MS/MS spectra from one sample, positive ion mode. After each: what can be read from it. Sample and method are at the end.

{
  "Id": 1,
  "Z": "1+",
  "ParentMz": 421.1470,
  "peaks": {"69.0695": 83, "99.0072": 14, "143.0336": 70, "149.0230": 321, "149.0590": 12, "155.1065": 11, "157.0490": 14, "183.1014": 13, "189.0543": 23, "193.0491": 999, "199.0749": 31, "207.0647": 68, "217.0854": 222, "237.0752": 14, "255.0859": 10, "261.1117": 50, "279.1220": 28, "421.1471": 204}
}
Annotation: Ion formula probably C21H25O9+. tR 744 s.
Fragment ions: 69.0695 C5H9+; 143.0336 C6H7O4+; 149.0230 C8H5O3+; 193.0491 C10H9O4+; 207.0647 C11H11O4+; 217.0854 C13H13O3+; 261.1117 C15H17O4+; 421.1471 precursor

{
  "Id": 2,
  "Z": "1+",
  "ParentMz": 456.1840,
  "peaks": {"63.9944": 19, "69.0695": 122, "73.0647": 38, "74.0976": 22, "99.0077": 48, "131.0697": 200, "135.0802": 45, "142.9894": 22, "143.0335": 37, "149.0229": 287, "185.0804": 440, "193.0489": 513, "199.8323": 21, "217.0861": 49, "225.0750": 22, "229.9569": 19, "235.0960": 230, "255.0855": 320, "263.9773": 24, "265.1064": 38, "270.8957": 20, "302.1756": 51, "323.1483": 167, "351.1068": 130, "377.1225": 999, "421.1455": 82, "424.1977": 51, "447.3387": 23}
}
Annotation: Likely formula C21H26O10 ([M+NH4]+, ion C21H30NO10+). Class: Carboxylic acids and derivatives. tR 746 s.
Fragment ions: 69.0695 C5H9+; 99.0077 C4H3O3+; 131.0697 C6H11O3+; 135.0802 C9H11O+; 149.0229 C8H5O3+; 185.0804 C9H13O4+; 193.0489 C10H9O4+; 217.0861 C13H13O3+; 235.0960 C13H15O4+; 255.0855 C12H15O6+; 323.1483 C17H23O6+; 351.1068 C17H19O8+; 377.1225 C19H21O8+

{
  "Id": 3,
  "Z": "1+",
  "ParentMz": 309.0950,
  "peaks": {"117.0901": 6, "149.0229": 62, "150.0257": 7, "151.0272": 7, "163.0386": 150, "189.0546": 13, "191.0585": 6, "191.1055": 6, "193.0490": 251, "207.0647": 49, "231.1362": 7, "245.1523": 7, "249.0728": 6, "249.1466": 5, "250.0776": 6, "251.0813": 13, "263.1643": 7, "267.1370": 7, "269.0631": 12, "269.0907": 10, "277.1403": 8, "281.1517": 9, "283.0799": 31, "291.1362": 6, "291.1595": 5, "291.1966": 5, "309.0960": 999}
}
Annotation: The ion is C15H17O7+. tR 750 s.
Fragment ions: 149.0229 C8H5O3+; 163.0386 C9H7O3+; 189.0546 C11H9O3+; 193.0490 C10H9O4+; 207.0647 C11H11O4+; 283.0799 C13H15O7+; 309.0960 precursor

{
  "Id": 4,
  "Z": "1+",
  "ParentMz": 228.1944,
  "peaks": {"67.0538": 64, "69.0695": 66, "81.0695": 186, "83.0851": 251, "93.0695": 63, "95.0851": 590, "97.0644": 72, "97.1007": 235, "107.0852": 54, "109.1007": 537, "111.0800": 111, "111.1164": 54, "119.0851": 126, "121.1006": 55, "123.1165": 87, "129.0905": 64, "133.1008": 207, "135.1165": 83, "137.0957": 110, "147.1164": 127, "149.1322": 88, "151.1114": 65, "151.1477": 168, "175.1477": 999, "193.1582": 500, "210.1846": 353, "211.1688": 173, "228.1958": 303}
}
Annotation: The ion is C13H26NO2+. Class: Fatty Acyls. tR 750 s.
Fragment ions: 67.0538 C5H7+; 69.0695 C5H9+; 81.0695 C6H9+; 83.0851 C6H11+; 93.0695 C7H9+; 95.0851 C7H11+; 97.0644 C6H9O+; 97.1007 C7H13+; 107.0852 C8H11+; 109.1007 C8H13+; 111.0800 C7H11O+; 111.1164 C8H15+; 119.0851 C9H11+; 121.1006 C9H13+; 123.1165 C9H15+; 129.0905 C7H13O2+; 133.1008 C10H13+; 135.1165 C10H15+; 147.1164 C11H15+; 149.1322 C11H17+; 151.1114 C10H15O+; 151.1477 C11H19+; 175.1477 C13H19+; 193.1582 C13H21O+; 210.1846 C13H24NO+; 211.1688 C13H23O2+; 228.1958 precursor

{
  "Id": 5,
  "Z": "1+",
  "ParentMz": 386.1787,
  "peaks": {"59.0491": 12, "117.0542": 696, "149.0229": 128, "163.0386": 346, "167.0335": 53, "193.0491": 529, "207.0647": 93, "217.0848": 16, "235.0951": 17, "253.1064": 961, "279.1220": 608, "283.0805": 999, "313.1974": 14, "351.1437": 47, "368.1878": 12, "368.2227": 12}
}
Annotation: Likely formula C18H24O8 ([M+NH4]+, ion C18H28NO8+). Class: Benzene and substituted derivatives. tR 754 s.
Fragment ions: 117.0542 C5H9O3+; 149.0229 C8H5O3+; 163.0386 C9H7O3+; 167.0335 C8H7O4+; 193.0491 C10H9O4+; 207.0647 C11H11O4+; 253.1064 C13H17O5+; 279.1220 C15H19O5+; 283.0805 C13H15O7+; 351.1437 C18H23O7+

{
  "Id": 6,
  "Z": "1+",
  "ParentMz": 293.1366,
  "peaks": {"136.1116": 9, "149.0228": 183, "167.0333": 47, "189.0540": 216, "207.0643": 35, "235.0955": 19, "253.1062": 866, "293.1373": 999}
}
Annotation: Ion formula probably C16H21O5+. tR 755 s.
Fragment ions: 149.0228 C8H5O3+; 167.0333 C8H7O4+; 189.0540 C11H9O3+; 253.1062 C13H17O5+; 293.1373 precursor

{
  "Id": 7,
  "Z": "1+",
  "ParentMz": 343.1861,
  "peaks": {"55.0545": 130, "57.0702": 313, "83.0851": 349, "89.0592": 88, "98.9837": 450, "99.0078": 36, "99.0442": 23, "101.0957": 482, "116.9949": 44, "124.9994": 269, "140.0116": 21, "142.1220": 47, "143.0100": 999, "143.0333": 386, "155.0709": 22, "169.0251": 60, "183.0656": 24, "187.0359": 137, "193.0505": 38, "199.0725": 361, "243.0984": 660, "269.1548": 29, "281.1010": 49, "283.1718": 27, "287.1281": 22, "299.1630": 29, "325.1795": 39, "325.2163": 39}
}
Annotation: Likely formula C14H31O7P ([M+H]+, ion C14H32O7P+). Class: Organic phosphoric acids and derivatives. tR 758 s.
Fragment ions: 55.0545 C4H7+; 57.0702 C4H9+; 83.0851 C6H11+; 89.0592 C4H9O2+; 98.9837 H4O4P+; 101.0957 C6H13O+; 124.9994 C2H6O4P+; 143.0100 C2H8O5P+; 143.0333 C6H7O4+; 169.0251 C4H10O5P+; 187.0359 C4H12O6P+; 199.0725 C6H16O5P+; 243.0984 C8H20O6P+
Candidates for C14H31O7P [M+H]+, with the chance of each: bis(2-butoxyethyl) 2-hydroxyethyl phosphate, CCCCOCCOP(=O)(OCCO)OCCOCCCC: 0.30; CCCCOCCOCCOP(=O)(O)OCCOCCCC (in silico): 0.11; not listed: 0.59

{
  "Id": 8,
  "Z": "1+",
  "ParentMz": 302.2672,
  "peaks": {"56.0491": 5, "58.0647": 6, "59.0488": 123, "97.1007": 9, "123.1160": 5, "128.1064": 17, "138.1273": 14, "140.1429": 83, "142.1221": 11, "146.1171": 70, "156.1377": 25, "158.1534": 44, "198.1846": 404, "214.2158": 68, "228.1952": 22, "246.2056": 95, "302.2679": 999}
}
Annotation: The ion is C17H36NO3+. tR 762 s.
Fragment ions: 59.0488 C3H7O+; 128.1064 C7H14NO+; 140.1429 C9H18N+; 146.1171 C7H16NO2+; 156.1377 C9H18NO+; 158.1534 C9H20NO+; 198.1846 C12H24NO+; 214.2158 C13H28NO+; 228.1952 C13H26NO2+; 246.2056 C13H28NO3+; 302.2679 precursor

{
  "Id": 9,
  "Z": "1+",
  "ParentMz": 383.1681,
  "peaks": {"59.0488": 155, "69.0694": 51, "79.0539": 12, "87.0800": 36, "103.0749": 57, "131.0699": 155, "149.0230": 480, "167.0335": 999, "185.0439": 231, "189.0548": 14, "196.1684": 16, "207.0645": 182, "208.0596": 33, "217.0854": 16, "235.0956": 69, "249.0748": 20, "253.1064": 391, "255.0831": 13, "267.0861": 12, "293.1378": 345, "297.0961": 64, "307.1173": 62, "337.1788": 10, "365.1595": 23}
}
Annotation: Likely formula C19H26O8 ([M+H]+, ion C19H27O8+). Class: Benzene and substituted derivatives. tR 763 s.
Fragment ions: 59.0488 C3H7O+; 69.0694 C5H9+; 103.0749 C5H11O2+; 131.0699 C6H11O3+; 149.0230 C8H5O3+; 167.0335 C8H7O4+; 185.0439 C8H9O5+; 207.0645 C11H11O4+; 235.0956 C13H15O4+; 253.1064 C13H17O5+; 293.1378 C16H21O5+; 297.0961 C14H17O7+; 307.1173 C16H19O6+

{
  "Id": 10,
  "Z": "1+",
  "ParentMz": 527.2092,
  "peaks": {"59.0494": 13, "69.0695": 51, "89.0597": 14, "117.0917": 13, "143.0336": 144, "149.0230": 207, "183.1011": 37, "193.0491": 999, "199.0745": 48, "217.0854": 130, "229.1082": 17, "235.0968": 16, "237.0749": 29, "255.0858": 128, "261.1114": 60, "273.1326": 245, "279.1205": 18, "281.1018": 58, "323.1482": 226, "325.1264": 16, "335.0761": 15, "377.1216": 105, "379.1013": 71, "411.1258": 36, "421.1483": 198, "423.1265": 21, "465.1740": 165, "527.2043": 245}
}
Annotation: Ion formula probably C25H35O12+. tR 764 s.
Fragment ions: 69.0695 C5H9+; 143.0336 C6H7O4+; 149.0230 C8H5O3+; 193.0491 C10H9O4+; 199.0745 C13H11O2+; 217.0854 C13H13O3+; 255.0858 C12H15O6+; 261.1114 C15H17O4+; 273.1326 C13H21O6+; 281.1018 C14H17O6+; 323.1482 C17H23O6+; 377.1216 C19H21O8+; 379.1013 C18H19O9+; 421.1483 C21H25O9+; 465.1740 C23H29O10+; 527.2043 precursor

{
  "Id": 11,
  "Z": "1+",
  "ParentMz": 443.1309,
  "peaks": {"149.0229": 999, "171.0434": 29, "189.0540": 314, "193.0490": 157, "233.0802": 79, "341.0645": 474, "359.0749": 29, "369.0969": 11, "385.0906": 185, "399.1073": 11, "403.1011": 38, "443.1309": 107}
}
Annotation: Ion formula probably C23H23O9+. tR 767 s.
Fragment ions: 149.0229 C8H5O3+; 189.0540 C11H9O3+; 193.0490 C10H9O4+; 233.0802 C13H13O4+; 341.0645 C18H13O7+; 385.0906 C20H17O8+; 443.1309 precursor

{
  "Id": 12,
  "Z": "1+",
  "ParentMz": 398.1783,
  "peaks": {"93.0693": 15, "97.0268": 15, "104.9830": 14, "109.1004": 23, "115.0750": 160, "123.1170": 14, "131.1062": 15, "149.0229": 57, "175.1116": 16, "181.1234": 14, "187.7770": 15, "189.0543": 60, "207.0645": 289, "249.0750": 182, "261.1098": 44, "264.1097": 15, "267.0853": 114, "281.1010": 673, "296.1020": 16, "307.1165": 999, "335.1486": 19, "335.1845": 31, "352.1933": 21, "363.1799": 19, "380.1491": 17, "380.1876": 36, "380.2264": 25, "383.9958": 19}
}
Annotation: Likely formula C19H24O8 ([M+NH4]+, ion C19H28NO8+). tR 768 s.
Fragment ions: 115.0750 C6H11O2+; 149.0229 C8H5O3+; 189.0543 C11H9O3+; 207.0645 C11H11O4+; 249.0750 C13H13O5+; 267.0853 C13H15O6+; 281.1010 C14H17O6+; 307.1165 C16H19O6+

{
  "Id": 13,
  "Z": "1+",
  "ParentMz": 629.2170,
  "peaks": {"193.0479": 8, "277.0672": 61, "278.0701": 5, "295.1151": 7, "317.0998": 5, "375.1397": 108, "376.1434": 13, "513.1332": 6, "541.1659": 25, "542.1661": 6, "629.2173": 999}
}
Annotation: Likely formula C30H38O13 ([M+Na]+, ion C30H38NaO13+). tR 769 s.
Fragment ions: 193.0479 C10H9O4+; 277.0672 C12H14NaO6+; 295.1151 C13H20NaO6+; 375.1397 C18H24NaO7+; 541.1659 C26H30NaO11+; 629.2173 precursor

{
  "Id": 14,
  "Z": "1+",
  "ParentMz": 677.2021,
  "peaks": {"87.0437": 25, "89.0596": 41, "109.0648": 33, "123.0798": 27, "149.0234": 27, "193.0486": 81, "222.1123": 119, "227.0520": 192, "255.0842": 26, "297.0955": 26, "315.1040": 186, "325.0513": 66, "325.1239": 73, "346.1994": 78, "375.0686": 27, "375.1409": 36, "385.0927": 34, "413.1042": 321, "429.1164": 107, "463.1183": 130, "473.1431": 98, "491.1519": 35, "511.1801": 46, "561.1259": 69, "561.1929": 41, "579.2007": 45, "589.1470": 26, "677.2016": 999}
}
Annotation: Likely formula C30H38O16 ([M+Na]+, ion C30H38NaO16+). tR 772 s.
Fragment ions: 87.0437 C4H7O2+; 89.0596 C4H9O2+; 109.0648 C7H9O+; 123.0798 C8H11O+; 149.0234 C8H5O3+; 193.0486 C10H9O4+; 227.0520 C8H12NaO6+; 297.0955 C14H17O7+; 315.1040 C12H20NaO8+; 325.0513 C12H14NaO9+; 325.1239 C14H22NaO7+; 375.1409 C18H24NaO7+; 385.0927 C11H22NaO13+; 413.1042 C16H22NaO11+; 429.1164 C22H21O9+; 463.1183 C20H24NaO11+; 473.1431 C24H25O10+; 511.1801 C24H31O12+; 561.1929 C26H34NaO12+; 677.2016 precursor

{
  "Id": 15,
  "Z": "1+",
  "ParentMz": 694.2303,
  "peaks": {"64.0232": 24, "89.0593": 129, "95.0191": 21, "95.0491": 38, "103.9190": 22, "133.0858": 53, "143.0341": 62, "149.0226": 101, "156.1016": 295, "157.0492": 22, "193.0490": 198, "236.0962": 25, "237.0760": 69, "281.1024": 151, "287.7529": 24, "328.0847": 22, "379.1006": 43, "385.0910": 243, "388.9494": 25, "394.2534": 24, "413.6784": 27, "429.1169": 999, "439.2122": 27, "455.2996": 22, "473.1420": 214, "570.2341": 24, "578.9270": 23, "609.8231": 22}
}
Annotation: The ion is C32H40NO16+. Class: Carboxylic acids and derivatives. tR 774 s.
Fragment ions: 89.0593 C4H9O2+; 133.0858 C6H13O3+; 143.0341 C6H7O4+; 149.0226 C8H5O3+; 156.1016 C8H14NO2+; 193.0490 C10H9O4+; 379.1006 C18H19O9+; 385.0910 C20H17O8+; 429.1169 C22H21O9+; 473.1420 C24H25O10+

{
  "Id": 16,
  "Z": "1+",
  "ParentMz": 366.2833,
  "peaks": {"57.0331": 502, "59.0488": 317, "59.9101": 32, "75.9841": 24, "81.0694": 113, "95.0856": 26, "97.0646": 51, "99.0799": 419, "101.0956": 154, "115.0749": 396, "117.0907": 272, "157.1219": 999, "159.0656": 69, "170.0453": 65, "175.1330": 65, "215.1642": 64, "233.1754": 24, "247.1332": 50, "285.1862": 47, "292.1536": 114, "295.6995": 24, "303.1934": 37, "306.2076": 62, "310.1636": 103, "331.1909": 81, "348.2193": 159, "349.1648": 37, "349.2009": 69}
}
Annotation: Likely formula C18H36O6 ([M+NH4]+, ion C18H40NO6+). tR 776 s.
Fragment ions: 57.0331 C3H5O+; 59.0488 C3H7O+; 81.0694 C6H9+; 97.0646 C6H9O+; 99.0799 C6H11O+; 101.0956 C6H13O+; 115.0749 C6H11O2+; 117.0907 C6H13O2+; 157.1219 C9H17O2+; 159.0656 C7H11O4+; 175.1330 C9H19O3+
Candidates for C18H36O6 [M+NH4]+, with the chance of each: C=CCOCC(C)OCC(C)OCC(C)OCC(C)OCC(C)O: 0.38; C=CCOC(C)COC(C)COC(C)COC(C)COC(C)CO: 0.17; CC1COC(C)COC(C)COC(C)COC(C)COC(C)CO1: 0.16; not listed: 0.29

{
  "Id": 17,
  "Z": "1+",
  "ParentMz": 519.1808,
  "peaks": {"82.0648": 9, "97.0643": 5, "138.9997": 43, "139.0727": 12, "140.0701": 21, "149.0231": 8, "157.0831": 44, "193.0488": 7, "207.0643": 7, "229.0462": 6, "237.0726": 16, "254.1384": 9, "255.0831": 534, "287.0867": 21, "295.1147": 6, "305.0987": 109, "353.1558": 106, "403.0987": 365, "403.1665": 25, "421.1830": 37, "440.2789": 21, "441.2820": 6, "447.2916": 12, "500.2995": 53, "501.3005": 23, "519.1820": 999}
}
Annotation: Likely formula C24H32O11 ([M+Na]+, ion C24H32NaO11+). Class: Carboxylic acids and derivatives. tR 778 s.
Fragment ions: 138.9997 C4H4NaO4+; 157.0831 C6H14NaO3+; 255.0831 C10H16NaO6+; 305.0987 C14H18NaO6+; 353.1558 C16H26NaO7+; 403.0987 C18H20NaO9+; 519.1820 precursor

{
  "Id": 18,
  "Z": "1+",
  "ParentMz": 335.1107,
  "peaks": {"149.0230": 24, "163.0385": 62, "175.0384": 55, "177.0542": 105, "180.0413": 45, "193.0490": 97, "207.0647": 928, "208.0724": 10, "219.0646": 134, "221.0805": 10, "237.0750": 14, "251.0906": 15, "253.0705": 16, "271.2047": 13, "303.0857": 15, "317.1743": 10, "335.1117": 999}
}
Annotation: The ion is C17H19O7+. tR 779 s.
Fragment ions: 163.0385 C9H7O3+; 175.0384 C10H7O3+; 177.0542 C10H9O3+; 193.0490 C10H9O4+; 207.0647 C11H11O4+; 219.0646 C12H11O4+; 335.1117 precursor

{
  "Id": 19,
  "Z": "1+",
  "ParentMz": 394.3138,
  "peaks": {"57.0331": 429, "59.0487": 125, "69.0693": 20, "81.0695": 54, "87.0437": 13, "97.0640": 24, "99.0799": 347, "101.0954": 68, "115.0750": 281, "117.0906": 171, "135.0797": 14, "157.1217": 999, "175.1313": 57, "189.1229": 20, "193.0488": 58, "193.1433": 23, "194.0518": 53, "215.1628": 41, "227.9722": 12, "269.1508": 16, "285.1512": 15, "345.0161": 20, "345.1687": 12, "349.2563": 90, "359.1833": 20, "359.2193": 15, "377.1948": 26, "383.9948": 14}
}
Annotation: Likely formula C20H40O6 ([M+NH4]+, ion C20H44NO6+). Class: Organooxygen compounds. tR 782 s.
Fragment ions: 57.0331 C3H5O+; 59.0487 C3H7O+; 81.0695 C6H9+; 99.0799 C6H11O+; 101.0954 C6H13O+; 115.0750 C6H11O2+; 117.0906 C6H13O2+; 157.1217 C9H17O2+; 215.1628 C12H23O3+; 349.2563 C18H37O6+
Candidates for C20H40O6 [M+NH4]+, with the chance of each: C=CCOCC(C)OCC(C)OCC(C)OCC(C)OCC(C)OCC (in silico): 0.08; C=CCOC(C)COC(C)COC(C)COC(C)COC(C)COCC (in silico): 0.04; not listed: 0.88

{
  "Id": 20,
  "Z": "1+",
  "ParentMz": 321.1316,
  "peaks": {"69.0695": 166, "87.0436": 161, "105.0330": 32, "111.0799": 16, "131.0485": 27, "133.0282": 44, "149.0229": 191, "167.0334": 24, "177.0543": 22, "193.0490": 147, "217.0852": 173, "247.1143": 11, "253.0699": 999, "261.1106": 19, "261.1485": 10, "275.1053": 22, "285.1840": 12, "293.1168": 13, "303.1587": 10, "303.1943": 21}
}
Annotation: Likely formula C17H20O6 ([M+H]+, ion C17H21O6+). tR 790 s.
Fragment ions: 69.0695 C5H9+; 87.0436 C4H7O2+; 133.0282 C8H5O2+; 149.0229 C8H5O3+; 193.0490 C10H9O4+; 217.0852 C13H13O3+; 253.0699 C12H13O6+

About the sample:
Source given for the study: environmental samples
Instrument: LTQ Orbitrap Elite
Study design: Bulk seawater dissolved organic matter from a diatom bloom time series (SeaScape2019 Bloom 1+2) was profiled by non-targeted metabolomics. Samples were collected on successive days, with blanks and QC runs.
Preparation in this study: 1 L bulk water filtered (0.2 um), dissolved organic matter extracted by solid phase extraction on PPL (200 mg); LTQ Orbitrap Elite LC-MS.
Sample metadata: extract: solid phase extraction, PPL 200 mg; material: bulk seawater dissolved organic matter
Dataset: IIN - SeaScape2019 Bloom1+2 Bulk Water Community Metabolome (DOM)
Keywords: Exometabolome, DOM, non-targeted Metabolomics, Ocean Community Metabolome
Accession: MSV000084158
